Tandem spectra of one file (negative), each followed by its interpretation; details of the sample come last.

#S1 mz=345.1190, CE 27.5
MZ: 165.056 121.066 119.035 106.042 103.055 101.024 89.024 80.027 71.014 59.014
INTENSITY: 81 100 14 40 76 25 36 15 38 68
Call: Ion C15H21O9-, likely [M-H]- of C15H22O9; structure open.
Assigned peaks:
165.056 = C9H9O3-
121.066 = C8H9O-
119.035 = C4H7O4-
106.042 = C7H6O-•
103.055 = C8H7-
101.024 = C4H5O3-
89.024 = C3H5O3-
80.027 = C5H4O-•
71.014 = C3H3O2-
59.014 = C2H3O2-
Chance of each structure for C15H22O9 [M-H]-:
aucubin, OCC1=CC(O)C2C=COC(OC3OC(CO)C(O)C(O)C3O)C12: 22%
8-epi-Grandifloric acid, O=C(O)C1CCC2C=COC(OC3OC(CO)C(O)C(O)C3O)C21: 12%
other: 66%

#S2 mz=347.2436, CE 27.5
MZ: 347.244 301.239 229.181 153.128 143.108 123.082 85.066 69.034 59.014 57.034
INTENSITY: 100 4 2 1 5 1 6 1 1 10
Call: Composition C18H35O6-; not identified further.
Assigned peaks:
347.244 = C18H35O6- precursor
301.239 = C17H33O4- loss of CH2O2
229.181 = C13H25O3-
153.128 = C10H17O-
143.108 = C8H15O2-
123.082 = C8H11O-
85.066 = C5H9O-
69.034 = C4H5O-
59.014 = C2H3O2-
57.034 = C3H5O-

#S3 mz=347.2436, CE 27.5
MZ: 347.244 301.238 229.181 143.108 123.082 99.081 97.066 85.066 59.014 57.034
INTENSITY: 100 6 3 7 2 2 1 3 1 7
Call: Composition C18H35O6-; not identified further.
Assigned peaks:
347.244 = C18H35O6- precursor
301.238 = C17H33O4- loss of CH2O2
229.181 = C13H25O3-
143.108 = C8H15O2-
123.082 = C8H11O-
99.081 = C6H11O-
97.066 = C6H9O-
85.066 = C5H9O-
59.014 = C2H3O2-
57.034 = C3H5O-

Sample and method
Source given for the study: Saraca dives
MS platform: Q Exactive
Project: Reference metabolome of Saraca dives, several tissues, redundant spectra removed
